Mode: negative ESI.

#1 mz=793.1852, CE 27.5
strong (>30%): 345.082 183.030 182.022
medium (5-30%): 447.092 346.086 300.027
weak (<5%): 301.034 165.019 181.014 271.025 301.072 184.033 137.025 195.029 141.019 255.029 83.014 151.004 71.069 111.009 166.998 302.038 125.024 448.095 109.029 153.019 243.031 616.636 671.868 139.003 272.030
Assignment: Unassigned.

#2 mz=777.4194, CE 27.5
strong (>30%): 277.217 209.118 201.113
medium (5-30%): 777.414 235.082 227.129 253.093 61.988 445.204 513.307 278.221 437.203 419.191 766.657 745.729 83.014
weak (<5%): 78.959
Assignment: Unassigned.

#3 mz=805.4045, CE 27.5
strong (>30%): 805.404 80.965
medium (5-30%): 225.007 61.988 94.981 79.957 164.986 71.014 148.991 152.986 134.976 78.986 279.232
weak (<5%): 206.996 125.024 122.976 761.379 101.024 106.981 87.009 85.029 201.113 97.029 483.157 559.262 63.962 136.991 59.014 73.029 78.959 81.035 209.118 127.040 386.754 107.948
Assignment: Not annotated.

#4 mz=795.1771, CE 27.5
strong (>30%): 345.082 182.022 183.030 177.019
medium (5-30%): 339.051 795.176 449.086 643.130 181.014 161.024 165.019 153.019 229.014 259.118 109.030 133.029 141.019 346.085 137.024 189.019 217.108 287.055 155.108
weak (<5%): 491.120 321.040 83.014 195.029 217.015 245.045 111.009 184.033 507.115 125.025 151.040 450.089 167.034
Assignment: No confident match or formula.

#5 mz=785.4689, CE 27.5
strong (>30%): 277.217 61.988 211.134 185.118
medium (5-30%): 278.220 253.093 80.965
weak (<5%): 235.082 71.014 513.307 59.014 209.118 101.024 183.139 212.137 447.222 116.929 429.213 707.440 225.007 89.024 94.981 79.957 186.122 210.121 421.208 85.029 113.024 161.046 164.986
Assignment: Unassigned.

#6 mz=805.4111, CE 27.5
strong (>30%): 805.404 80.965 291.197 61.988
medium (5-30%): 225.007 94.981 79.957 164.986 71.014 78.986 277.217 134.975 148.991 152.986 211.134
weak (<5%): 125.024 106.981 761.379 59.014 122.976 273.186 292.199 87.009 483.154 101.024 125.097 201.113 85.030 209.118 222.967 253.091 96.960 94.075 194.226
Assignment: No confident match or formula.

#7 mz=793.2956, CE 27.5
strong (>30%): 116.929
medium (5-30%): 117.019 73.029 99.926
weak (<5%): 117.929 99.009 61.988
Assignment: No annotation.

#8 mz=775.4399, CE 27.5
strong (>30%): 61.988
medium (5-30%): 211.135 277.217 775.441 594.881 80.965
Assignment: Unknown.

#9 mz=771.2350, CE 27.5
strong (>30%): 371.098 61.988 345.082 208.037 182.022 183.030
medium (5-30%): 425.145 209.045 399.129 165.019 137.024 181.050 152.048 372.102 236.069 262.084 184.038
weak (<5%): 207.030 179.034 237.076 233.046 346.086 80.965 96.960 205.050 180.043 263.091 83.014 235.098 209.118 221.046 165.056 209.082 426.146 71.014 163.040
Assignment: Ion formula C34H43O20-; adduct and structure open.
Peak formulas, by exact mass: 137.024 C7H5O3-; 165.019 C8H5O4-; 181.050 C9H9O4-; 182.022 C8H6O5-•; 183.030 C8H7O5-; 207.030 C10H7O5-; 208.037 C10H8O5-•; 209.045 C10H9O5-; 233.046 C12H9O5-; 237.076 C12H13O5-; 345.082 C14H17O10-; 371.098 C16H19O10-; 399.129 C18H23O10-; 425.145 C20H25O10-

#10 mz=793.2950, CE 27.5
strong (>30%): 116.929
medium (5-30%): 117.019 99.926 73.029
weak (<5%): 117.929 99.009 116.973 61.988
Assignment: Not annotated.

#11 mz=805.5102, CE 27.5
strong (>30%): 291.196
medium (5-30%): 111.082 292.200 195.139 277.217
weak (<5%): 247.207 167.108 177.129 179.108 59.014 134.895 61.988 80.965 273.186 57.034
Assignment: Not annotated.

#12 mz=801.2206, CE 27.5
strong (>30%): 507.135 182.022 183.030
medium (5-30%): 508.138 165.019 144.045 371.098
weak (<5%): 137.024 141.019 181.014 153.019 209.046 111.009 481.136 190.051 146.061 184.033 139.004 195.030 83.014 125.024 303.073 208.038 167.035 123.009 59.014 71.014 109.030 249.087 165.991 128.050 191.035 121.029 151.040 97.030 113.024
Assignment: No confident match or formula.

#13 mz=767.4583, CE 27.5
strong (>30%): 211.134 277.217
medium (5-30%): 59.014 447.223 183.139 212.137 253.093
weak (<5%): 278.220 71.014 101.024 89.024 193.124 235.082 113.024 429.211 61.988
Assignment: Unassigned.

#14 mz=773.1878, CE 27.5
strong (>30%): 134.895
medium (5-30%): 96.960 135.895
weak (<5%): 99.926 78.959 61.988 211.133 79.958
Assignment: Unassigned.

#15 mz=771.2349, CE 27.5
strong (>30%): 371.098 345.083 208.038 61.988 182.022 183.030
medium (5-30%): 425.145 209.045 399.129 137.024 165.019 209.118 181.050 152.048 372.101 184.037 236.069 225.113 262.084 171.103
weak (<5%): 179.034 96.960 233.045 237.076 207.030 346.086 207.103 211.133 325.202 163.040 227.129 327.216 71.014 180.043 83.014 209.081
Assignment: Ion formula C34H43O20-; adduct and structure open.
Peak formulas, by exact mass: 137.024 C7H5O3-; 165.019 C8H5O4-; 171.103 C9H15O3-; 179.034 C9H7O4-; 181.050 C9H9O4-; 182.022 C8H6O5-•; 183.030 C8H7O5-; 208.038 C10H8O5-•; 209.045 C10H9O5-; 209.118 C12H17O3-; 225.113 C12H17O4-; 233.045 C12H9O5-; 345.083 C14H17O10-; 371.098 C16H19O10-; 399.129 C18H23O10-; 425.145 C20H25O10-

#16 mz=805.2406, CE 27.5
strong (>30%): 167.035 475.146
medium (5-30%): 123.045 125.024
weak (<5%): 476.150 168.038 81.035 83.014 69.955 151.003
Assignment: Ion formula C34H45O22-; adduct and structure open.
Peak formulas, by exact mass: 123.045 C7H7O2-; 125.024 C6H5O3-; 167.035 C8H7O4-; 475.146 C20H27O13-

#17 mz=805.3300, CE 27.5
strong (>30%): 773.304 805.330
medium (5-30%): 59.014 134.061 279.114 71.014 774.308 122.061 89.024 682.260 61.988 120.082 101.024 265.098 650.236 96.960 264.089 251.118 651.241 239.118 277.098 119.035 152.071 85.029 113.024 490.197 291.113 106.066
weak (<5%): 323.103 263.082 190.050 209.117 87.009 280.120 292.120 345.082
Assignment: Ion formula C41H49N4O13-; adduct and structure open.
Peak formulas, by exact mass: 59.014 C2H3O2-; 71.014 C3H3O2-; 85.029 C4H5O2-; 87.009 C3H3O3-; 89.024 C3H5O3-; 101.024 C4H5O3-; 106.066 C7H8N-; 113.024 C5H5O3-; 119.035 C4H7O4-; 120.082 C8H10N-; 122.061 C7H8NO-; 134.061 C8H8NO-; 152.071 C8H10NO2-; 263.082 C16H11N2O2-; 264.089 C13H14NO5-; 277.098 C17H13N2O2-; 279.114 C17H15N2O2-; 280.120 C14H18NO5-; 292.120 C15H18NO5-; 650.236 C33H36N3O11-; 682.260 C34H40N3O12-; 773.304 C40H45N4O12- (CH4O lost); 805.330 C41H49N4O13- precursor

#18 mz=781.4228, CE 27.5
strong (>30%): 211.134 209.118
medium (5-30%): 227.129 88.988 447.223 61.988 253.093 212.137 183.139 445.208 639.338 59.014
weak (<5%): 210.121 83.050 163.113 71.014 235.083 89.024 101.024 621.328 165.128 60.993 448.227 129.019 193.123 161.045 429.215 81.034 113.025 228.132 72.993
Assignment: Unassigned.

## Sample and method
Source given for the study: Pleuropterus multiflorus
Acquired on: Q Exactive
Dataset: Reference metabolome of Pleuropterus multiflorus, several tissues, redundant spectra removed
